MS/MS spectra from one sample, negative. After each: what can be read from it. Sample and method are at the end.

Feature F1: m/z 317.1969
(50.910, 20)
(57.035, 27) [C3H5O-]
(59.014, 100) [C2H3O2-]
(87.009, 36) [C3H3O3-]
(99.045, 51) [C5H7O2-]
(140.835, 20)
(160.923, 22)
(235.974, 24)
(257.141, 28)
(317.199, 40) [C16H29O6- (precursor)]
Result: The ion is C16H29O6-. Observed at 1208 s. CE 30.

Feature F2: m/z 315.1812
(53.981, 16)
(59.014, 100) [C2H3O2-]
(87.009, 38) [C3H3O3-]
(156.831, 15)
(315.183, 28) [C16H27O6- (precursor)]
Result: The ion is C16H27O6-. Observed at 1207 s. CE 30.

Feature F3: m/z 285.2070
(59.014, 100) [C2H3O2-]
(65.018, 17)
(67.892, 18)
(69.079, 18)
(87.009, 20) [C3H3O3-]
(121.030, 58) [C7H5O2-]
(142.148, 18)
(267.197, 27) [C16H27O3- (H2O lost)]
(285.208, 88) [C16H29O4- (precursor)]
Result: The ion is C16H29O4-. Observed at 1210 s. CE 30.

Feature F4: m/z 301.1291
(57.054, 15)
(59.014, 57) [C2H3O2-]
(76.994, 13)
(93.111, 15)
(113.061, 17) [C6H9O2-]
(121.029, 100) [C7H5O2-]
(129.057, 16) [C6H9O3-]
(191.092, 15) [C8H15O5-]
(289.297, 15)
(290.936, 16)
(301.129, 21) [C14H21O7- (precursor)]
Result: The ion is C14H21O7-. Observed at 1207 s. CE 30.

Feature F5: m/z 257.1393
(59.014, 35) [C2H3O2-]
(87.009, 55) [C3H3O3-]
(173.045, 50) [C7H9O5- (C6H12 lost)]
(203.974, 39)
(257.140, 100) [C13H21O5- (precursor)]
Result: The ion is C13H21O5-. Observed at 1210 s. CE 30.

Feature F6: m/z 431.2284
(51.925, 44)
(57.035, 48) [C3H5O-]
(59.014, 100) [C2H3O2-]
(87.009, 39) [C3H3O3-]
(130.173, 37)
Result: The ion is C21H35O9-. Observed at 1209 s. CE 30.

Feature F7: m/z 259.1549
(57.035, 22) [C3H5O-]
(59.014, 71) [C2H3O2-]
(87.009, 100) [C3H3O3-]
(121.030, 53) [C7H5O2-]
(143.071, 30) [C7H11O3-]
(259.154, 36) [C13H23O5- (precursor)]
Result: The ion is C13H23O5-. Observed at 1209 s. CE 30.

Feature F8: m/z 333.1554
(59.014, 100) [C2H3O2-]
(87.008, 57) [C3H3O3-]
(243.050, 32)
(282.856, 28)
Result: The ion is C15H25O8-. Observed at 1210 s. CE 30.

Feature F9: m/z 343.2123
(59.014, 100) [C2H3O2-]
(112.986, 34)
(113.060, 26) [C6H9O2-]
(283.265, 41)
Result: The ion is C18H31O6-. Observed at 1210 s. CE 30.

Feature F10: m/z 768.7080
(104.848, 8)
(305.251, 7)
(708.687, 100) [C45H90NO4- (C2H4O2 lost)]
(709.689, 15)
Result: The ion is C47H94NO6-. Class: Sphingolipids. Observed at 1209 s. CE 30.

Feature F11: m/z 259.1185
(59.014, 48) [C2H3O2-]
(87.009, 82) [C3H3O3-]
(121.030, 58) [C7H5O2-]
(259.119, 100) [C12H19O6- (precursor)]
Result: The ion is C12H19O6-. Observed at 1210 s. CE 30.

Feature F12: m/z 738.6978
(152.996, 10)
(176.109, 8) [C11H14NO-]
(392.393, 12)
(646.651, 13) [C43H84NO2- (C3H8O3 lost)]
(678.677, 100) [C44H88NO3- (C2H4O2 lost)]
(679.678, 19)
Result: [M+CH3COO]- of Cer 44:0;O2, C44H89NO3. Observed at 1208 s. CE 30.

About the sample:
Organism: Caenorhabditis elegans
MS platform: Thermo Orbitrap ID-X Tribrid
Study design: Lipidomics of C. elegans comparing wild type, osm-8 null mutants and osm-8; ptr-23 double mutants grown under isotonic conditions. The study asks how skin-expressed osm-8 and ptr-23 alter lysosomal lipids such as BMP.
Sample metadata: material: whole worms (day 1 adults); method: negative mode lipidomics, C18; genotype: wild type; medium: NGM plates with OP50, 51 mM NaCl; time: day 1 adult
Data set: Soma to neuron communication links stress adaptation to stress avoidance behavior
